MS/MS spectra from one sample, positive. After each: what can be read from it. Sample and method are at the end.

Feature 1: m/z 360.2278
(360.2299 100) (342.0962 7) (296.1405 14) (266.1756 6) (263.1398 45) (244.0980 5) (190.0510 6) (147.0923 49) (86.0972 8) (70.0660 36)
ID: The ion is C20H30N3O3+. This ion alone may not settle the call. It comes off at 554 s.
Peaks:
70.0660 = C4H8N+
86.0972 = C5H12N+
147.0923 = C9H11N2+
190.0510 = C10H8NO3+
244.0980 = C14H14NO3+
263.1398 = C14H19N2O3+ loss of C6H11N
266.1756 = C15H24NO3+ loss of C5H6N2
360.2299 = C20H30N3O3+ precursor

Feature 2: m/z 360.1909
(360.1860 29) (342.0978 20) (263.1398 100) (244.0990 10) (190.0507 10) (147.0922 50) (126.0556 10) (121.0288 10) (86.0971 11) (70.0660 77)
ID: The ion is C19H26N3O4+. Likely class: Polypeptides. Possibly formed in the source. It comes off at 552 s.
Peaks:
70.0660 = C4H8N+
86.0971 = C5H12N+
121.0288 = C7H5O2+
126.0556 = C6H8NO2+
147.0922 = C9H11N2+
190.0507 = C10H8NO3+
244.0990 = C14H14NO3+
263.1398 = C14H19N2O3+ loss of C5H7NO

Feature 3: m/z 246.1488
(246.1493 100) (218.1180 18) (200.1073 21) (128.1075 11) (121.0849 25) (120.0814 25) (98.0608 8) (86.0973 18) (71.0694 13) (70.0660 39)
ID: The ion is C15H20NO2+. It comes off at 558 s.
Peaks:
70.0660 = C4H8N+
86.0973 = C5H12N+
98.0608 = C5H8NO+
120.0814 = C8H10N+
128.1075 = C7H14NO+
200.1073 = C13H14NO+ loss of C2H6O
218.1180 = C13H16NO2+ loss of C2H4
246.1493 = C15H20NO2+ precursor

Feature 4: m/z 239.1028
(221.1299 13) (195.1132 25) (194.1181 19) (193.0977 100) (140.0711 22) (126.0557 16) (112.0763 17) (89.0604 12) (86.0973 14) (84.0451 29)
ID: Likely formula C11H14N2O4 ([M+H]+, ion C11H15N2O4+). Likely class: Carboxylic acids and derivatives. It comes off at 551 s.
Possible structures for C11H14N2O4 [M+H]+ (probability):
CC(C)C(NC(=O)c1ccc[nH]c1=O)C(=O)O (30%)
CC(C)C(NC(=O)c1c[nH]ccc1=O)C(=O)O (3%)
something else (67%)
Peaks:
84.0451 = C4H6NO+
86.0973 = C5H12N+
89.0604 = C4H9O2+
112.0763 = C6H10NO+
126.0557 = C6H8NO2+
140.0711 = C7H10NO2+ loss of C4H5NO2
193.0977 = C10H13N2O2+ loss of CH2O2
195.1132 = C10H15N2O2+ loss of CO2

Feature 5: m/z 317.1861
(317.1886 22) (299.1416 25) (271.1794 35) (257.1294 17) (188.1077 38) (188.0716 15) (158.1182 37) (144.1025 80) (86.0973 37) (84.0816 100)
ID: Likely formula C18H24N2O3 ([M+H]+, ion C18H25N2O3+). It comes off at 548 s.
Peaks:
84.0816 = C5H10N+
86.0973 = C5H12N+
144.1025 = C7H14NO2+
158.1182 = C8H16NO2+
188.0716 = C11H10NO2+
188.1077 = C12H14NO+
257.1294 = C15H17N2O2+ loss of C3H8O
317.1886 = C18H25N2O3+ precursor

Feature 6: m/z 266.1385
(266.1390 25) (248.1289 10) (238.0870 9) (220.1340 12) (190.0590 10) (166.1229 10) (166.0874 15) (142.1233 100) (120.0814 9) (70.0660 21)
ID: The ion is C14H20NO4+. It comes off at 559 s.
Peaks:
70.0660 = C4H8N+
120.0814 = C8H10N+
142.1233 = C8H16NO+
166.0874 = C9H12NO2+
166.1229 = C10H16NO+
220.1340 = C13H18NO2+ loss of CH2O2
248.1289 = C14H18NO3+ loss of H2O
266.1390 = C14H20NO4+ precursor

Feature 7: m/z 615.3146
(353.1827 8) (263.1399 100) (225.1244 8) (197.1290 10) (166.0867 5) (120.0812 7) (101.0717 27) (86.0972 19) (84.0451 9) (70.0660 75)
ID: Likely formula C30H42N6O8 ([M+H]+, ion C30H43N6O8+). It comes off at 556 s.
Peaks:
70.0660 = C4H8N+
84.0451 = C4H6NO+
86.0972 = C5H12N+
101.0717 = C4H9N2O+
120.0812 = C8H10N+
166.0867 = C9H12NO2+
197.1290 = C10H17N2O2+
225.1244 = C11H17N2O3+
263.1399 = C14H19N2O3+
353.1827 = C16H25N4O5+

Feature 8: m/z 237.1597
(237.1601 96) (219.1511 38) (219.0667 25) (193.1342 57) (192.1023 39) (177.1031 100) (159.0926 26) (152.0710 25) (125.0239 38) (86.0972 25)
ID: The ion is C13H21N2O2+. It comes off at 549 s.
Peaks:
86.0972 = C5H12N+
152.0710 = C8H10NO2+ loss of C5H11N
159.0926 = C10H11N2+ loss of C3H10O2
177.1031 = C10H13N2O+ loss of C3H8O
192.1023 = C11H14NO2+ loss of C2H7N
193.1342 = C11H17N2O+ loss of C2H4O
219.1511 = C13H19N2O+ loss of H2O
237.1601 = C13H21N2O2+ precursor

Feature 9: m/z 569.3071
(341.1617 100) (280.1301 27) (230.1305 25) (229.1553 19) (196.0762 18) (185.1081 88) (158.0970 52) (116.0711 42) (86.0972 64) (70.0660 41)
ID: Likely formula C29H40N6O6 ([M+H]+, ion C29H41N6O6+). It comes off at 547 s.
Peaks:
70.0660 = C4H8N+
86.0972 = C5H12N+
116.0711 = C5H10NO2+
158.0970 = C11H12N+
185.1081 = C12H13N2+
196.0762 = C13H10NO+
229.1553 = C11H21N2O3+
230.1305 = C13H16N3O+
280.1301 = C13H18N3O4+
341.1617 = C18H21N4O3+

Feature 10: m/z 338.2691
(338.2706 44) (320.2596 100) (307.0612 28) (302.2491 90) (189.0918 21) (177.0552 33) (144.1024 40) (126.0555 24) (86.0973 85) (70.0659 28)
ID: The ion is C20H36NO3+. It comes off at 556 s.
Peaks:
70.0659 = C4H8N+
86.0973 = C5H12N+
126.0555 = C6H8NO2+
144.1024 = C7H14NO2+
302.2491 = C20H32NO+ loss of 2 H2O
320.2596 = C20H34NO2+ loss of H2O
338.2706 = C20H36NO3+ precursor

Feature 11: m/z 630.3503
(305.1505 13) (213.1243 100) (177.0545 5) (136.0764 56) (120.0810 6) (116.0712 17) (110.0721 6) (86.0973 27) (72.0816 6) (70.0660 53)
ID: Likely formula C32H47N5O8 ([M+H]+, ion C32H48N5O8+). Likely class: Polypeptides. It comes off at 547 s.
Peaks:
70.0660 = C4H8N+
72.0816 = C4H10N+
86.0973 = C5H12N+
110.0721 = C5H8N3+
116.0712 = C5H10NO2+
120.0810 = C8H10N+
136.0764 = C8H10NO+
213.1243 = C10H17N2O3+
305.1505 = C16H21N2O4+

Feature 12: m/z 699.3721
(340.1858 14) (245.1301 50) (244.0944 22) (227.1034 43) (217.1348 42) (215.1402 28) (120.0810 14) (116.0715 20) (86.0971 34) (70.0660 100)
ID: Likely formula C35H50N6O9 ([M+H]+, ion C35H51N6O9+). Likely class: Polypeptides. It comes off at 550 s.
Peaks:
70.0660 = C4H8N+
86.0971 = C5H12N+
116.0715 = C5H10NO2+
120.0810 = C8H10N+
215.1402 = C10H19N2O3+
217.1348 = C13H17N2O+
227.1034 = C10H15N2O4+
244.0944 = C9H14N3O5+
245.1301 = C14H17N2O2+

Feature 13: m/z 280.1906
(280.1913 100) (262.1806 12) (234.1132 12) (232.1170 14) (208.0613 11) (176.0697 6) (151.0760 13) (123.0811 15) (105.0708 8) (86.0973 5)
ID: The ion is C16H26NO3+. It comes off at 555 s.
Peaks:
86.0973 = C5H12N+
105.0708 = C8H9+
123.0811 = C8H11O+
151.0760 = C9H11O2+
262.1806 = C16H24NO2+ loss of H2O
280.1913 = C16H26NO3+ precursor

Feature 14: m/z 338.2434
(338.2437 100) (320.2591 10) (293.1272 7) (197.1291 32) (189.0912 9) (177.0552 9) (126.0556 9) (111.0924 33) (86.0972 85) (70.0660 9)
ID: Best ion formula, uncertain: C18H32N3O3+. It comes off at 551 s.
Peaks:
70.0660 = C4H8N+
86.0972 = C5H12N+
111.0924 = C6H11N2+
126.0556 = C6H8NO2+
177.0552 = C10H9O3+
197.1291 = C10H17N2O2+
338.2437 = C18H32N3O3+ precursor

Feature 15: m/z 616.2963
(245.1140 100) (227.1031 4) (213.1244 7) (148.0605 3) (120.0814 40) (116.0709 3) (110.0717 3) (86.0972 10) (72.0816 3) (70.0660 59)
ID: The ion is C30H42N5O9+. Likely class: Polypeptides. It comes off at 549 s.
Peaks:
70.0660 = C4H8N+
86.0972 = C5H12N+
120.0814 = C8H10N+
213.1244 = C10H17N2O3+
245.1140 = C10H17N2O5+

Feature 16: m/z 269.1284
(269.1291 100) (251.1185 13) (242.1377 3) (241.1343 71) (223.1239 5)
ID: Likely formula C16H16N2O2 ([M+H]+, ion C16H17N2O2+). It comes off at 558 s.
Possible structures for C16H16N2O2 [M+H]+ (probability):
1-butyl-9H-pyrido[3,4-b]indole-3-carboxylic acid, CCCCc1nc(C(=O)O)cc2c1[nH]c1ccccc12 (10%)
something else (90%)
Peaks:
223.1239 = C15H15N2+ loss of CH2O2
241.1343 = C15H17N2O+ loss of CO
251.1185 = C16H15N2O+ loss of H2O
269.1291 = C16H17N2O2+ precursor

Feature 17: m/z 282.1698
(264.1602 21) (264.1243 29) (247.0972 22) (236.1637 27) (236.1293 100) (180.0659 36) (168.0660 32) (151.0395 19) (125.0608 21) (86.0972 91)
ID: Likely formula C15H23NO4 ([M+H]+, ion C15H24NO4+). It comes off at 555 s.
Peaks:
86.0972 = C5H12N+
125.0608 = C7H9O2+
151.0395 = C8H7O3+
168.0660 = C8H10NO3+
180.0659 = C9H10NO3+
236.1293 = C13H18NO3+ loss of C2H6O
264.1602 = C15H22NO3+ loss of H2O

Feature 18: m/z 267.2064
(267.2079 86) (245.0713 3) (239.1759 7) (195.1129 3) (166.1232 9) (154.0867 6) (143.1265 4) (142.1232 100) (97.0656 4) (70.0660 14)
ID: The ion is C15H27N2O2+. It comes off at 560 s.
Peaks:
70.0660 = C4H8N+
97.0656 = C6H9O+
142.1232 = C8H16NO+
154.0867 = C8H12NO2+
166.1232 = C10H16NO+
239.1759 = C13H23N2O2+ loss of C2H4
267.2079 = C15H27N2O2+ precursor

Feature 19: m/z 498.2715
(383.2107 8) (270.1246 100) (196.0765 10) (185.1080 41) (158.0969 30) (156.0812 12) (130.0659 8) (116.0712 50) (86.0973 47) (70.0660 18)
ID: Likely formula C26H35N5O5 ([M+H]+, ion C26H36N5O5+). Likely class: Polypeptides. It comes off at 547 s.
Peaks:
70.0660 = C4H8N+
86.0973 = C5H12N+
116.0712 = C5H10NO2+
130.0659 = C9H8N+
156.0812 = C11H10N+
158.0969 = C11H12N+
185.1080 = C12H13N2+
196.0765 = C13H10NO+
270.1246 = C15H16N3O2+

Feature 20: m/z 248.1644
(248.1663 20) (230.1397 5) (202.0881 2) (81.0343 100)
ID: The ion is C15H22NO2+. It comes off at 548 s.
Peaks:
81.0343 = C5H5O+
248.1663 = C15H22NO2+ precursor

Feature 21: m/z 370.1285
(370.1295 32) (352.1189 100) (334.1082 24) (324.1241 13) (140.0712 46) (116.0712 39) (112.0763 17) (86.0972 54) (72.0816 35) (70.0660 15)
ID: Formula only (level 4): C20H19NO6, [M+H]+. It comes off at 549 s.
Peaks:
70.0660 = C4H8N+
72.0816 = C4H10N+
86.0972 = C5H12N+
112.0763 = C6H10NO+
116.0712 = C5H10NO2+
140.0712 = C7H10NO2+
324.1241 = C19H18NO4+ loss of CH2O2
334.1082 = C20H16NO4+ loss of 2 H2O
352.1189 = C20H18NO5+ loss of H2O
370.1295 = C20H20NO6+ precursor

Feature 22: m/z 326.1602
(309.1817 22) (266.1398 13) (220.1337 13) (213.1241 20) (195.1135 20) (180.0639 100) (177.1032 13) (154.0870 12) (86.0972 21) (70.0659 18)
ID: The ion is C16H24NO6+. It comes off at 552 s.
Peaks:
70.0659 = C4H8N+
86.0972 = C5H12N+
154.0870 = C8H12NO2+
220.1337 = C13H18NO2+
266.1398 = C14H20NO4+ loss of C2H4O2

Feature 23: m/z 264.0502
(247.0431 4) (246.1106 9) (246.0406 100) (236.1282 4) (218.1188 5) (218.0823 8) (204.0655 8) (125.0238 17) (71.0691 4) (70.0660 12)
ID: Likely formula C12H9NO6 ([M+H]+, ion C12H10NO6+). It comes off at 546 s.
Peaks:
125.0238 = C6H5O3+
246.0406 = C12H8NO5+ loss of H2O

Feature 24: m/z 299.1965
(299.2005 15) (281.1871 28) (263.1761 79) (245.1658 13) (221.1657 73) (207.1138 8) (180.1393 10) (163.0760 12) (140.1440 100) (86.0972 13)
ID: Best ion formula, uncertain: C15H27N2O4+. It comes off at 556 s.
Peaks:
86.0972 = C5H12N+
140.1440 = C9H18N+
163.0760 = C10H11O2+
180.1393 = C11H18NO+
221.1657 = C13H21N2O+ loss of C2H6O3
245.1658 = C15H21N2O+ loss of 3 H2O
263.1761 = C15H23N2O2+ loss of 2 H2O
281.1871 = C15H25N2O3+ loss of H2O
299.2005 = C15H27N2O4+ precursor

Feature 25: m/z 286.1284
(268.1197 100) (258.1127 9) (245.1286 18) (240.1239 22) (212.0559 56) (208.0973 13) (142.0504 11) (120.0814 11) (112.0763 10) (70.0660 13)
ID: Likely formula C13H19NO6 ([M+H]+, ion C13H20NO6+). It comes off at 550 s.
Peaks:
70.0660 = C4H8N+
112.0763 = C6H10NO+
120.0814 = C8H10N+
142.0504 = C6H8NO3+
208.0973 = C11H14NO3+ loss of C2H6O3
212.0559 = C9H10NO5+ loss of C4H10O
240.1239 = C12H18NO4+ loss of CH2O2
268.1197 = C13H18NO5+ loss of H2O

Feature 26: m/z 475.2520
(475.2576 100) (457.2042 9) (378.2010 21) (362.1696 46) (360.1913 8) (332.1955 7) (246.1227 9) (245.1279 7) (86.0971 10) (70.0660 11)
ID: Likely formula C22H36N4O6 ([M+Na]+, ion C22H36N4NaO6+). It comes off at 547 s.
Peaks:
70.0660 = C4H8N+
86.0971 = C5H12N+
245.1279 = C12H18N2NaO2+
246.1227 = C11H17N3NaO2+
332.1955 = C16H27N3NaO3+
360.1913 = C17H27N3NaO4+
362.1696 = C16H25N3NaO5+
378.2010 = C17H29N3NaO5+ loss of C5H7NO
475.2576 = C22H36N4NaO6+ precursor

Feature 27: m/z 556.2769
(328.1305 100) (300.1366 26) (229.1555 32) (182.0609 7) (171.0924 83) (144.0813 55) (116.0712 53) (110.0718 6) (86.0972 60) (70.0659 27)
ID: Likely formula C28H37N5O7 ([M+H]+, ion C28H38N5O7+). It comes off at 551 s.
Peaks:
70.0659 = C4H8N+
86.0972 = C5H12N+
110.0718 = C5H8N3+
116.0712 = C5H10NO2+
144.0813 = C10H10N+
171.0924 = C11H11N2+
182.0609 = C12H8NO+
229.1555 = C11H21N2O3+
300.1366 = C16H18N3O3+
328.1305 = C17H18N3O4+

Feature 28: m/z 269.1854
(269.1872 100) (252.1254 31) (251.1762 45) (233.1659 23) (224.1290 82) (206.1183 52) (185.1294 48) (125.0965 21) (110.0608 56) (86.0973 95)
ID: Ion C14H25N2O3+; neutral C14H24N2O3, RDBE 4; structure open. It comes off at 546 s.
Peaks:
86.0973 = C5H12N+
110.0608 = C6H8NO+
125.0965 = C8H13O+
185.1294 = C9H17N2O2+ loss of C5H8O
206.1183 = C12H16NO2+ loss of C2H9NO
224.1290 = C12H18NO3+ loss of C2H7N
233.1659 = C14H21N2O+ loss of 2 H2O
251.1762 = C14H23N2O2+ loss of H2O
269.1872 = C14H25N2O3+ precursor

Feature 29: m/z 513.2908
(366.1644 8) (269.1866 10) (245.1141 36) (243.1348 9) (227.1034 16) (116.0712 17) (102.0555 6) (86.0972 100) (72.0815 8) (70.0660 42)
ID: Likely formula C24H40N4O8 ([M+H]+, ion C24H41N4O8+). Likely class: Carboxylic acids and derivatives. It comes off at 547 s.
Peaks:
70.0660 = C4H8N+
72.0815 = C4H10N+
86.0972 = C5H12N+
102.0555 = C4H8NO2+
116.0712 = C5H10NO2+
227.1034 = C10H15N2O4+
243.1348 = C11H19N2O4+
245.1141 = C10H17N2O5+
269.1866 = C14H25N2O3+

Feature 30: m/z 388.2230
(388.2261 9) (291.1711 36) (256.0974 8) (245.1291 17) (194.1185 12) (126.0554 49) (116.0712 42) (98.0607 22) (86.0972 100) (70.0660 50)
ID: Likely formula C21H29N3O4 ([M+H]+, ion C21H30N3O4+). It comes off at 549 s.
Peaks:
70.0660 = C4H8N+
86.0972 = C5H12N+
98.0607 = C5H8NO+
116.0712 = C5H10NO2+
126.0554 = C6H8NO2+
194.1185 = C11H16NO2+
245.1291 = C14H17N2O2+
256.0974 = C15H14NO3+
291.1711 = C16H23N2O3+ loss of C5H7NO
388.2261 = C21H30N3O4+ precursor

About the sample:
Source given for the study: cereal vinegar sediment (food)
Instrument: Q Exactive HF-X
Method: positive mode, HSS T3, Q Exactive HF-X
Extract: 80% methanol
Material: cereal vinegar sediment
Study: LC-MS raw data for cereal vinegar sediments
